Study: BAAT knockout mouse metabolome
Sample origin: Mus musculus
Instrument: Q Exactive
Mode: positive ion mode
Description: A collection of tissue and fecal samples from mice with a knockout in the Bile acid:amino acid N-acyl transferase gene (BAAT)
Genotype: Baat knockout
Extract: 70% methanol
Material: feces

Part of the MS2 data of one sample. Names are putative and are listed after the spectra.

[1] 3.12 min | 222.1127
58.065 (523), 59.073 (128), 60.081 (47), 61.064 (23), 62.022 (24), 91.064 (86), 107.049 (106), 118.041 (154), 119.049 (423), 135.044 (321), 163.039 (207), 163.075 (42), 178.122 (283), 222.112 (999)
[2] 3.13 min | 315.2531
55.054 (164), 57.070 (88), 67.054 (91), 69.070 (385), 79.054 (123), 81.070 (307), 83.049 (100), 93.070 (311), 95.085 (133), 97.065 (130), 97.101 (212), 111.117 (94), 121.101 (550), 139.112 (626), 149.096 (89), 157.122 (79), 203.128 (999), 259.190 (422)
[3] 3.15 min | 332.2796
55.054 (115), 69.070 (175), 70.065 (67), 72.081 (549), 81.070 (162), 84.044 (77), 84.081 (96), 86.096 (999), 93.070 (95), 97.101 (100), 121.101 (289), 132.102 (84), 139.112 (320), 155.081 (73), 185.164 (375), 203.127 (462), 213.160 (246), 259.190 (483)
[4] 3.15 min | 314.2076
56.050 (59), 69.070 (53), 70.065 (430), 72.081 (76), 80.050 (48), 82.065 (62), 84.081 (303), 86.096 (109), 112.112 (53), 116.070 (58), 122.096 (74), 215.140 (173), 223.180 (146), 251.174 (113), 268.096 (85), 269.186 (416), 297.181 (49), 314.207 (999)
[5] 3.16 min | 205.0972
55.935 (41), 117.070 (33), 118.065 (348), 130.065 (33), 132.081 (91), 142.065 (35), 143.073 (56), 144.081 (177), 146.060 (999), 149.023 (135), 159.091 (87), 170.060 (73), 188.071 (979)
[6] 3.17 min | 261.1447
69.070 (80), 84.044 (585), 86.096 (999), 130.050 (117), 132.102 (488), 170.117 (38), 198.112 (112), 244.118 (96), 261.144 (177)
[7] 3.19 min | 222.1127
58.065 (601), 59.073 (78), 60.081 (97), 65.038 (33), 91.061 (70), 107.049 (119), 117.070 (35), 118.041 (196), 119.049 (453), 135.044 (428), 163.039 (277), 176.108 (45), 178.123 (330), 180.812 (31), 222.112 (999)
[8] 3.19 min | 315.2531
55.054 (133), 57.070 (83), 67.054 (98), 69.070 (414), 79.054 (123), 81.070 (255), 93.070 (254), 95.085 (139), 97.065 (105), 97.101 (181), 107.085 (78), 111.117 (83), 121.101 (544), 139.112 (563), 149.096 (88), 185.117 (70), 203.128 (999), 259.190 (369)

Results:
1 (222.1127): The ion is C12H16NO3+.
Fragment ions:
  m/z 58.065 C3H8N+
  m/z 60.081 C3H10N+
  m/z 107.049 C7H7O+
  m/z 118.041 C8H6O+•
  m/z 119.049 C8H7O+
  m/z 135.044 C8H7O2+ (loss of C4H9NO)
  m/z 163.039 C9H7O3+ (loss of C3H9N)
  m/z 163.075 C10H11O2+ (loss of C2H5NO)
  m/z 178.122 C11H16NO+ (loss of CO2)
  m/z 222.112 C12H16NO3+ precursor
2 (315.2531): Level 2: Dibutyl sebacate | C18H34O4 | [M+H]+ | C(CCCCCCC(=O)OCCCC)CC(=O)OCCCC. Compound class: Lipids and lipid-like molecules / Fatty Acyls.
Fragment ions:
  m/z 55.054 C4H7+
  m/z 57.070 C4H9+
  m/z 67.054 C5H7+
  m/z 69.070 C5H9+
  m/z 79.054 C6H7+
  m/z 81.070 C6H9+
  m/z 83.049 C5H7O+
  m/z 93.070 C7H9+
  m/z 95.085 C7H11+
  m/z 97.065 C6H9O+
  m/z 97.101 C7H13+
  m/z 111.117 C8H15+
  m/z 121.101 C9H13+
  m/z 139.112 C9H15O+
  m/z 149.096 C10H13O+
  m/z 157.122 C9H17O2+
  m/z 203.128 C10H19O4+
  m/z 259.190 C14H27O4+ (loss of C4H8)
3 (332.2796): The ion is C18H38NO4+. Class: Fatty Acyls.
Fragment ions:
  m/z 55.054 C4H7+
  m/z 69.070 C5H9+
  m/z 81.070 C6H9+
  m/z 93.070 C7H9+
  m/z 97.101 C7H13+
  m/z 121.101 C9H13+
  m/z 139.112 C9H15O+
  m/z 203.127 C10H19O4+
  m/z 259.190 C14H27O4+ (loss of C4H11N)
4 (314.2076): Ion formula probably C15H28N3O4+.
Fragment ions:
  m/z 56.050 C3H6N+
  m/z 69.070 C5H9+
  m/z 70.065 C4H8N+
  m/z 72.081 C4H10N+
  m/z 80.050 C5H6N+
  m/z 82.065 C5H8N+
  m/z 84.081 C5H10N+
  m/z 86.096 C5H12N+
  m/z 112.112 C7H14N+
  m/z 116.070 C5H10NO2+
  m/z 122.096 C8H12N+
  m/z 215.140 C10H19N2O3+ (loss of C5H9NO)
  m/z 223.180 C13H23N2O+ (loss of C2H5NO3)
  m/z 269.186 C14H25N2O3+ (loss of CH3NO)
  m/z 297.181 C15H25N2O4+ (loss of NH3)
  m/z 314.207 C15H28N3O4+ precursor
5 (205.0972): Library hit: Tryptophan; C11H12N2O2; [M+H]+; NC(Cc1c[nH]c2ccccc12)C(=O)O. Belongs to Indoles and derivatives.
Fragment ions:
  m/z 117.070 C9H9+ (loss of C2H4N2O2)
  m/z 118.065 C8H8N+ (loss of C3H5NO2)
  m/z 130.065 C9H8N+ indolylmethyl (quinolinium)
  m/z 132.081 C9H10N+ (loss of C2H3NO2)
  m/z 142.065 C10H8N+ (loss of CH5NO2)
  m/z 144.081 C10H10N+ (loss of CH3NO2)
  m/z 146.060 C9H8NO+ (loss of C2H5NO)
  m/z 159.091 C10H11N2+ tryptophan immonium
  m/z 170.060 C11H8NO+ (loss of H2O + NH3)
  m/z 188.071 C11H10NO2+ (loss of NH3)
6 (261.1447): Neutral formula C11H20N2O5 ([M+H]+); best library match gamma-Glutamylleucine, SMILES CC(C)CC(NC(=O)CCC(N)C(=O)O)C(=O)O. Regioisomers cannot be ruled out by MS2. (Organic acids and derivatives > Carboxylic acids and derivatives).
Fragment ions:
  m/z 84.044 C4H6NO+
  m/z 86.096 C5H12N+
  m/z 130.050 C5H8NO3+
  m/z 132.102 C6H14NO2+
  m/z 170.117 C9H16NO2+ (loss of C2H5NO3)
  m/z 198.112 C10H16NO3+ (loss of CH5NO2)
  m/z 244.118 C11H18NO5+ (loss of NH3)
  m/z 261.144 C11H21N2O5+ precursor
7 (222.1127): The ion is C12H16NO3+.
Fragment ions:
  m/z 58.065 C3H8N+
  m/z 60.081 C3H10N+
  m/z 65.038 C5H5+
  m/z 107.049 C7H7O+
  m/z 117.070 C9H9+
  m/z 118.041 C8H6O+•
  m/z 119.049 C8H7O+
  m/z 135.044 C8H7O2+ (loss of C4H9NO)
  m/z 163.039 C9H7O3+ (loss of C3H9N)
  m/z 176.108 C11H14NO+ (loss of CH2O2)
  m/z 178.123 C11H16NO+ (loss of CO2)
  m/z 222.112 C12H16NO3+ precursor
8 (315.2531): C18H34O4, seen as [M+H]+. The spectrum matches Dibutyl sebacate, CCCCOC(=O)CCCCCCCCC(=O)OCCCC (MSI level 2). Stereochemistry is not determined. Belongs to Lipids and lipid-like molecules > Fatty Acyls.
Fragment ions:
  m/z 55.054 C4H7+
  m/z 57.070 C4H9+
  m/z 67.054 C5H7+
  m/z 69.070 C5H9+
  m/z 79.054 C6H7+
  m/z 81.070 C6H9+
  m/z 93.070 C7H9+
  m/z 95.085 C7H11+
  m/z 97.065 C6H9O+
  m/z 97.101 C7H13+
  m/z 107.085 C8H11+
  m/z 111.117 C8H15+
  m/z 121.101 C9H13+
  m/z 139.112 C9H15O+
  m/z 149.096 C10H13O+
  m/z 185.117 C10H17O3+
  m/z 203.128 C10H19O4+
  m/z 259.190 C14H27O4+ (loss of C4H8)
